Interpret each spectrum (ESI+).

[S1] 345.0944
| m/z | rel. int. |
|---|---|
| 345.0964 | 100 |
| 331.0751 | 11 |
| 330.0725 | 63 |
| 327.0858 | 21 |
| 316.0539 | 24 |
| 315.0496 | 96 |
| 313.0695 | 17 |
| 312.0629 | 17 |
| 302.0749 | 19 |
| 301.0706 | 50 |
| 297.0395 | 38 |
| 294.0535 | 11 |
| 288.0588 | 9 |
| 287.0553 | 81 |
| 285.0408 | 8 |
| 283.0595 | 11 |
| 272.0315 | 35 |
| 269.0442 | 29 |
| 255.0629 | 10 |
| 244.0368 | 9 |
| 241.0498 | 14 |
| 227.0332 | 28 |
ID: Ion C18H17O7+, likely [M+H]+ of C18H16O7; structure open. RT = 535 s.
Annotated peaks: 227.0332 C13H7O4+; 241.0498 C14H9O4+; 255.0629 C15H11O4+; 269.0442 C15H9O5+; 283.0595 C16H11O5+; 285.0408 C15H9O6+; 287.0553 C15H11O6+; 297.0395 C16H9O6+; 301.0706 C16H13O6+; 313.0695 C17H13O6+; 315.0496 C16H11O7+; 327.0858 C18H15O6+; 345.0964 C18H17O7+ (precursor)

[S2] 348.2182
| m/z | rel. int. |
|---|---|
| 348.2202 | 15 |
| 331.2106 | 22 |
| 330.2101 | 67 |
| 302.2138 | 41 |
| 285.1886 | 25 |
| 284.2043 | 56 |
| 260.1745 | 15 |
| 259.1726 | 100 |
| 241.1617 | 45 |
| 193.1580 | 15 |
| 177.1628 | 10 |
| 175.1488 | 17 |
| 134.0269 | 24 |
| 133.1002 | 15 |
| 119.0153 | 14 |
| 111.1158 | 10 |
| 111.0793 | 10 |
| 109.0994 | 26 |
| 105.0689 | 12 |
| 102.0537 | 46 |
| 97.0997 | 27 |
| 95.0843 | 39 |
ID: Ion C17H34NO4S+, likely [M+H]+ of C17H33NO4S; structure open. Class: Carboxylic acids and derivatives. RT = 438 s.
Annotated peaks: 95.0843 C7H11+; 97.0997 C7H13+; 102.0537 C4H8NO2+; 105.0689 C8H9+; 109.0994 C8H13+; 111.0793 C7H11O+; 111.1158 C8H15+; 119.0153 C4H7O2S+; 134.0269 C4H8NO2S+; 177.1628 C13H21+; 193.1580 C13H21O+; 241.1617 C14H25OS+; 259.1726 C14H27O2S+; 284.2043 C16H30NOS+; 285.1886 C16H29O2S+; 302.2138 C16H32NO2S+; 330.2101 C17H32NO3S+; 348.2202 C17H34NO4S+ (precursor)
Possible structures for C17H33NO4S [M+H]+ (probability): 20% NC(CCSCCCCCCCCCCCCC(=O)O)C(=O)O (in silico); 80% other

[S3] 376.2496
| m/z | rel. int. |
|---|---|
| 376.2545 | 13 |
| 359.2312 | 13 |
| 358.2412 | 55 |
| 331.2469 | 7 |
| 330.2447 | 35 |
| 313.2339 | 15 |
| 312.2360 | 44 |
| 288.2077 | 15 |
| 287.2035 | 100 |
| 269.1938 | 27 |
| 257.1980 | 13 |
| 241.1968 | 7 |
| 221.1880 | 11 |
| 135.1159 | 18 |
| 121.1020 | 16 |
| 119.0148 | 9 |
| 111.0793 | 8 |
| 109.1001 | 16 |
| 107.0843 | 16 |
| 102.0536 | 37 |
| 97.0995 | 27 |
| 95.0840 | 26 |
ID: Ion C19H38NO4S+, likely [M+H]+ of C19H37NO4S; structure open. Class: Carboxylic acids and derivatives. RT = 487 s.
Annotated peaks: 95.0840 C7H11+; 97.0995 C7H13+; 102.0536 C4H8NO2+; 107.0843 C8H11+; 109.1001 C8H13+; 111.0793 C7H11O+; 119.0148 C4H7O2S+; 121.1020 C9H13+; 135.1159 C10H15+; 221.1880 C15H25O+; 241.1968 C15H29S+; 269.1938 C16H29OS+; 287.2035 C16H31O2S+; 312.2360 C18H34NOS+; 313.2339 C18H33O4+; 330.2447 C18H36NO2S+; 358.2412 C19H36NO3S+
Possible structures for C19H37NO4S [M+H]+ (probability): 6% NC(CCSCCCCCCCCCCCCCCC(=O)O)C(=O)O (in silico); 4% NC(CSCCCCCCCCCCCCCCCC(=O)O)C(=O)O (in silico); 90% other

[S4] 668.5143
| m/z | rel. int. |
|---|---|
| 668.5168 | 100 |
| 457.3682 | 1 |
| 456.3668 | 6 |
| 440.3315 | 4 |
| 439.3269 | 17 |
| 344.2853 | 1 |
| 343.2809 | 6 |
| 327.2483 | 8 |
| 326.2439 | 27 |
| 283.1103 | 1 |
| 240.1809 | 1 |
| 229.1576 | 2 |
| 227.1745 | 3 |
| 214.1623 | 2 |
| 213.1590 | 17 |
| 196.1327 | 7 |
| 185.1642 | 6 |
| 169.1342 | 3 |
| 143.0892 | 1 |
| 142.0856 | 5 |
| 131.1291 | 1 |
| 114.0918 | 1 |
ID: Ion formula C33H66N9O5+; adduct and structure open. Class: Carboxylic acids and derivatives. RT = 302 s.
Annotated peaks: 131.1291 C5H15N4+; 142.0856 C7H12NO2+; 169.1342 C9H17N2O+; 185.1642 C10H21N2O+; 196.1327 C11H18NO2+; 213.1590 C11H21N2O2+; 227.1745 C12H23N2O2+; 229.1576 C16H21O+; 439.3269 C23H43N4O4+; 668.5168 C33H66N9O5+ (precursor)

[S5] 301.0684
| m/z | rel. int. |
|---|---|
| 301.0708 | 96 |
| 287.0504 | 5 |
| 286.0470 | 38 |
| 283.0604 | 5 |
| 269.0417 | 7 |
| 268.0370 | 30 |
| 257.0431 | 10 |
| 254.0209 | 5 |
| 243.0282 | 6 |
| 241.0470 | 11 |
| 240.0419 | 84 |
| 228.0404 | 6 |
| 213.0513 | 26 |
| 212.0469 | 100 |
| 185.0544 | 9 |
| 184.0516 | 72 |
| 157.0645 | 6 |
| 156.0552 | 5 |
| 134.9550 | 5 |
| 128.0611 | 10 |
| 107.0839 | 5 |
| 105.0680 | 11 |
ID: Ion formula C16H13O6+; adduct and structure open. RT = 550 s.
Annotated peaks: 105.0680 C8H9+; 157.0645 C11H9O+; 243.0282 C13H7O5+; 257.0431 C14H9O5+; 283.0604 C16H11O5+; 301.0708 C16H13O6+ (precursor)

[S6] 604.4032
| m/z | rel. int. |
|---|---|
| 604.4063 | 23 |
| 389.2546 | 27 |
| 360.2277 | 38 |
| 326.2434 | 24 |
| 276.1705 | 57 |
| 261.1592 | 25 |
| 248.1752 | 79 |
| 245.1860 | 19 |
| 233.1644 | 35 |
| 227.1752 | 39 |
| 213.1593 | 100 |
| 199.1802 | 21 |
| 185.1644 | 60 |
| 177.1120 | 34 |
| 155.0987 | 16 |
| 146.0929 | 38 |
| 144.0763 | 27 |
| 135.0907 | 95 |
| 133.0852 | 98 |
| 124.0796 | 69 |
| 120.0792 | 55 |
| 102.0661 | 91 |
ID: Ion C32H54N5O6+, likely [M+H]+ of C32H53N5O6; structure open. RT = 476 s.
Annotated peaks: 102.0661 C3H8N3O+; 120.0792 C8H10N+; 135.0907 C8H11N2+; 185.1644 C10H21N2O+; 199.1802 C11H23N2O+; 213.1593 C11H21N2O2+; 227.1752 C12H23N2O2+; 233.1644 C14H21N2O+; 248.1752 C14H22N3O+; 360.2277 C20H30N3O3+; 389.2546 C21H33N4O3+; 604.4063 C32H54N5O6+ (precursor)

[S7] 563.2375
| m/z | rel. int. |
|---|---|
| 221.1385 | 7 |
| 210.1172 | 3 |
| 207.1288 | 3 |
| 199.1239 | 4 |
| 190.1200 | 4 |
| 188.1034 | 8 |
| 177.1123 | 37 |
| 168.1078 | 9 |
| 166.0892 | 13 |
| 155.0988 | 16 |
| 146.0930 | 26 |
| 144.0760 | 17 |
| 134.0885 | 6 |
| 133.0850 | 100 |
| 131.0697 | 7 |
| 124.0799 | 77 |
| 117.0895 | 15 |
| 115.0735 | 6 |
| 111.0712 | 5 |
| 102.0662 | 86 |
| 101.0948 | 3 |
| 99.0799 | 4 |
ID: Best formula C32H32F2N2O5 as [M+H]+; not identified further. RT = 509 s.
Annotated peaks: 111.0712 C3H9F2N2+; 115.0735 C6H11O2+; 117.0895 C6H13O2+

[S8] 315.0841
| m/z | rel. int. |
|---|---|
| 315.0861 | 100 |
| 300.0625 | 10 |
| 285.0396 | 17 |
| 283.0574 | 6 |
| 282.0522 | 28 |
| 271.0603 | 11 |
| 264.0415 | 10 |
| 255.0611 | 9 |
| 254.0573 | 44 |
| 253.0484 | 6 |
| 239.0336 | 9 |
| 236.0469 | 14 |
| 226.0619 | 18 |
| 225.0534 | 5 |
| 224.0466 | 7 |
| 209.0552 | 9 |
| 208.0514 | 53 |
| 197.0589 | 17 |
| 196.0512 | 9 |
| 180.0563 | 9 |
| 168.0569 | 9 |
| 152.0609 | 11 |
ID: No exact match. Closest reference: Obtusin, COc1cc2c(c(O)c1OC)C(=O)c1c(cc(C)c(O)c1OC)C2=O ([M+H]+ 345.0969), shifted by -30.0106 (-CH2O). Likely C17H14O6, observed as [M+H]+. The scaffold is a hypothesis. RT = 480 s.
Annotated peaks: 197.0589 C13H9O2+; 225.0534 C14H9O3+; 253.0484 C15H9O4+; 271.0603 C15H11O5+; 285.0396 C15H9O6+; 315.0861 C17H15O6+ (precursor)

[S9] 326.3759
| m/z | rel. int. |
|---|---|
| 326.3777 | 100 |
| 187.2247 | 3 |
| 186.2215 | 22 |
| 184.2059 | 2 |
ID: [M]+ of C22H48N: Didecyl-dimethylammonium, CCCCCCCCCC[N+](C)(C)CCCCCCCCCC, or an isomer much like it. Class: Organonitrogen compounds. RT = 659 s.
Annotated peaks: 184.2059 C12H26N+; 186.2215 C12H28N+; 326.3777 C22H48N+ (precursor)
Possible structures for C22H48N [M]+ (probability): 96% Didecyl-dimethylammonium, CCCCCCCCCC[N+](C)(C)CCCCCCCCCC; 4% other

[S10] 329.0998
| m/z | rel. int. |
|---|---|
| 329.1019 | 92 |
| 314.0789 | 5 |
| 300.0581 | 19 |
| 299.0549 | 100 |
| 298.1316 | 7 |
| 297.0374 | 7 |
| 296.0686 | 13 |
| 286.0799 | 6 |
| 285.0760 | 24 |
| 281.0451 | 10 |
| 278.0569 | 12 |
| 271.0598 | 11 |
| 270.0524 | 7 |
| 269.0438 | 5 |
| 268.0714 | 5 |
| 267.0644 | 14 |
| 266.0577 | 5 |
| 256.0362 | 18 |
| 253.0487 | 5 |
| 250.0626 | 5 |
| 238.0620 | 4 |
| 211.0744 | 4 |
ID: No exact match. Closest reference: Kanakugiol, COc1c(O)c(C(=O)C=Cc2ccccc2)c(OC)c(OC)c1OC ([M+H-H2O]+ 327.1227), shifted by +1.9793 (+O -CH2). Ion formula C18H17O6+. The link is tentative. RT = 464 s.
Annotated peaks: 253.0487 C15H9O4+; 267.0644 C16H11O4+; 269.0438 C15H9O5+; 271.0598 C15H11O5+; 281.0451 C16H9O5+; 285.0760 C16H13O5+; 299.0549 C16H11O6+; 329.1019 C18H17O6+ (precursor)

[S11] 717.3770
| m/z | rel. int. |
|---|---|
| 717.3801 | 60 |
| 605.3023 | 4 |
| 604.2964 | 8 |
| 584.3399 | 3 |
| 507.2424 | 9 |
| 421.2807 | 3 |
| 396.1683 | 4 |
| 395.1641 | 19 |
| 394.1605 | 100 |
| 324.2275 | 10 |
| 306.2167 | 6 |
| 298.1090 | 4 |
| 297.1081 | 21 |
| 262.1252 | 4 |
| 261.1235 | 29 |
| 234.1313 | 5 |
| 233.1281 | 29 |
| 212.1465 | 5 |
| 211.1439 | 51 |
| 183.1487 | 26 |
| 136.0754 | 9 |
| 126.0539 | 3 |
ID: Ion C35H53N6O10+, likely [M+H]+ of C35H52N6O10; structure open. Class: Peptidomimetics. RT = 312 s.
Annotated peaks: 136.0754 C8H10NO+; 183.1487 C10H19N2O+; 211.1439 C11H19N2O2+; 233.1281 C13H17N2O2+; 717.3801 C35H53N6O10+ (precursor)

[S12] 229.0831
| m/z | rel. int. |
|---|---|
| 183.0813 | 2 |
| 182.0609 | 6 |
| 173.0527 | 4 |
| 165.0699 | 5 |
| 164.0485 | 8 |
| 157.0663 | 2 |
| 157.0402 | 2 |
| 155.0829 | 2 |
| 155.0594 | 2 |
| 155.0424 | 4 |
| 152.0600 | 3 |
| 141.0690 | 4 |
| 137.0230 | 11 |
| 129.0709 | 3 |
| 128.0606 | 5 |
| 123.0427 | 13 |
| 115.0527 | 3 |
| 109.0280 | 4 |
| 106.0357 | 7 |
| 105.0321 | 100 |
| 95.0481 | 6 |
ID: Ion formula C14H13O3+; adduct and structure open. RT = 386 s.
Annotated peaks: 95.0481 C6H7O+; 105.0321 C7H5O+; 109.0280 C6H5O2+; 123.0427 C7H7O2+; 137.0230 C7H5O3+; 165.0699 C13H9+

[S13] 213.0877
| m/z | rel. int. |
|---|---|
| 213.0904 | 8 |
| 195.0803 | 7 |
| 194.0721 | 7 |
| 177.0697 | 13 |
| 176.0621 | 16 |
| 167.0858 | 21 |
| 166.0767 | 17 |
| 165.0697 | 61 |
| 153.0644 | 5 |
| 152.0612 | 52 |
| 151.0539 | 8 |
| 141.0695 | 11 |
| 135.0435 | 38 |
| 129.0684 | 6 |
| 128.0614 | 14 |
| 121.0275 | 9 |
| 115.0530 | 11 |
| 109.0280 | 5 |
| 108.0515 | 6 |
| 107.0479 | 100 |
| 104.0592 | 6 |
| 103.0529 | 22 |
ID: Ion formula C14H13O2+; adduct and structure open. RT = 530 s.
Annotated peaks: 103.0529 C8H7+; 107.0479 C7H7O+; 109.0280 C6H5O2+; 115.0530 C9H7+; 121.0275 C7H5O2+; 129.0684 C10H9+; 135.0435 C8H7O2+; 141.0695 C11H9+; 151.0539 C12H7+; 165.0697 C13H9+; 167.0858 C13H11+; 177.0697 C14H9+; 195.0803 C14H11O+; 213.0904 C14H13O2+ (precursor)

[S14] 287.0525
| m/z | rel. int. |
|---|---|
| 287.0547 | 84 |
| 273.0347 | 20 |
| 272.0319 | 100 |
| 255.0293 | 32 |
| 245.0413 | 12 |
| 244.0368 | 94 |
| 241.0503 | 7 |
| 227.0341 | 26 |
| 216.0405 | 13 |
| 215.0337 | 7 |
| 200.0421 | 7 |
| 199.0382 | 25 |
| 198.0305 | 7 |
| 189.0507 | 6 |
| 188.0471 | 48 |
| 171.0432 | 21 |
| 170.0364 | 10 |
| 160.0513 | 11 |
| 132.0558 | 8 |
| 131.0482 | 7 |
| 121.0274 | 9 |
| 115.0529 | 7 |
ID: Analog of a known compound (COc1cc(O)cc2oc3cc(O)ccc3c(=O)c12); mass difference +27.9949, +CO. Ion C15H11O6+, neutral C15H10O6. Treat the relationship as a lead only. RT = 494 s.
Annotated peaks: 115.0529 C9H7+; 121.0274 C7H5O2+; 131.0482 C9H7O+; 171.0432 C11H7O2+; 199.0382 C12H7O3+; 215.0337 C12H7O4+; 227.0341 C13H7O4+; 241.0503 C14H9O4+; 287.0547 C15H11O6+ (precursor)

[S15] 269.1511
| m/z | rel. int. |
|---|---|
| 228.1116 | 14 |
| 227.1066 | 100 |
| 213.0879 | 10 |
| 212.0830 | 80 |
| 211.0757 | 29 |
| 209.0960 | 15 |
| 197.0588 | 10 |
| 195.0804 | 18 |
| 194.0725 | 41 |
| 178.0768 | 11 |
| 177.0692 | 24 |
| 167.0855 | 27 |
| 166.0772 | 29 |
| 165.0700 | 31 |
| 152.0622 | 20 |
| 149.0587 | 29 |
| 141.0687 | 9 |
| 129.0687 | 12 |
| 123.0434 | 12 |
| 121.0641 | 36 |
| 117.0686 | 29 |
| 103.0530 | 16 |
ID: Level 4: C18H20O2 | [M+H]+. RT = 641 s.
Annotated peaks: 103.0530 C8H7+; 117.0686 C9H9+; 121.0641 C8H9O+; 123.0434 C7H7O2+; 129.0687 C10H9+; 141.0687 C11H9+; 149.0587 C9H9O2+; 165.0700 C13H9+; 167.0855 C13H11+; 195.0804 C14H11O+; 197.0588 C13H9O2+; 209.0960 C15H13O+; 211.0757 C14H11O2+; 227.1066 C15H15O2+

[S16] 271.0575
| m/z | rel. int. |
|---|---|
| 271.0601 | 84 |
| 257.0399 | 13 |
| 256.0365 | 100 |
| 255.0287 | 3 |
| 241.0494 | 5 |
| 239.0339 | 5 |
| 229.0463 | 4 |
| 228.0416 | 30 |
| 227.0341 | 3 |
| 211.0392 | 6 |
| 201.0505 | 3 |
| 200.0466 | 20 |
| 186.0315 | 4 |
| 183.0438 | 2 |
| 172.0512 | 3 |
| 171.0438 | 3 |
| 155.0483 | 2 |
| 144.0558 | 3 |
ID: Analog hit: 2-Hydroxy-1-methoxy anthraquinone | COc1c(O)ccc2c1C(=O)c1ccccc1C2=O | [M+H]+ | delta +15.9949 | +O. So [M+H]+ of C15H10O5. Most simply an extra oxygen (hydroxylated or oxidized form), position undetermined. Treat the relationship as a lead only. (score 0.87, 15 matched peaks). RT = 433 s.
Annotated peaks: 155.0483 C11H7O+; 171.0438 C11H7O2+; 183.0438 C12H7O2+; 211.0392 C13H7O3+; 227.0341 C13H7O4+; 241.0494 C14H9O4+; 271.0601 C15H11O5+ (precursor)

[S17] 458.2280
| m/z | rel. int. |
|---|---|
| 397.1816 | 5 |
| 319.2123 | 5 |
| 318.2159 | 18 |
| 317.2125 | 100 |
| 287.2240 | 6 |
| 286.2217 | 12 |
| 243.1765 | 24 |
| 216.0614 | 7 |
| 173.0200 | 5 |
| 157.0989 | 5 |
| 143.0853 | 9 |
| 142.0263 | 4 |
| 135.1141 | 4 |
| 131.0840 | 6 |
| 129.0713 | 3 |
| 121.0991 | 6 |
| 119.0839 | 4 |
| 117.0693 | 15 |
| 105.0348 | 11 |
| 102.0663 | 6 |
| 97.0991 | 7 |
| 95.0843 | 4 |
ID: LPE 17:5, C22H36NO7P, [M+H]+; lysophosphatidylethanolamine by its class-specific fragments. Double-bond position and branching are not determined. RT = 523 s.
Annotated peaks: 95.0843 C7H11+; 97.0991 C7H13+; 105.0348 C7H5O+; 117.0693 C9H9+; 121.0991 C9H13+; 135.1141 C10H15+; 143.0853 C11H11+; 157.0989 C12H13+; 173.0200 C3H10O6P+; 216.0614 C5H15NO6P+; 317.2125 C20H29O3+

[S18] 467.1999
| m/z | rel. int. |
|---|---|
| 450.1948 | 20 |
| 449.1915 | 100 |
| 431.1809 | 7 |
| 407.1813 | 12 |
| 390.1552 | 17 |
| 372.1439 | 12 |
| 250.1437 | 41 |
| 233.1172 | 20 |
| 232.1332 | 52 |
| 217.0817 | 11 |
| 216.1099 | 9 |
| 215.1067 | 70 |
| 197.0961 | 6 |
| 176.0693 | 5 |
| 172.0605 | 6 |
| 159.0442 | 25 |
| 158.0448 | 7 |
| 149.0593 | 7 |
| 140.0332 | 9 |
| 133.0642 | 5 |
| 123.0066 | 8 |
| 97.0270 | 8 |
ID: Ion C22H31N2O9+, likely [M+H]+ of C22H30N2O9; structure open. RT = 395 s.
Annotated peaks: 97.0270 C5H5O2+; 133.0642 C9H9O+; 140.0332 C6H6NO3+; 149.0593 C9H9O2+; 158.0448 C6H8NO4+; 159.0442 C10H7O2+; 172.0605 C7H10NO4+; 176.0693 C10H10NO2+; 197.0961 C14H13O+; 215.1067 C14H15O2+; 217.0817 C8H13N2O5+; 232.1332 C14H18NO2+; 233.1172 C14H17O3+; 250.1437 C14H20NO3+; 372.1439 C20H22NO6+; 390.1552 C20H24NO7+; 407.1813 C20H27N2O7+; 431.1809 C22H27N2O7+; 449.1915 C22H29N2O8+

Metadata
Species: Photorhabdus or Xenorhabdus
Instrument: impact
Study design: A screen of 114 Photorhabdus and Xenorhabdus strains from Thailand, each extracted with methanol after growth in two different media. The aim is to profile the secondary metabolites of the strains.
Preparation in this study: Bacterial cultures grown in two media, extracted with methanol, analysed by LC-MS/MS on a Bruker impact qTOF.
This injection: method: Bruker impact qTOF LC-MS/MS; extract: methanol; material: bacterial culture extract
Dataset: PhotoXeno Thai screen
Tags: Thailand, Bacteria, Xenorhabdus, Photorhabdus
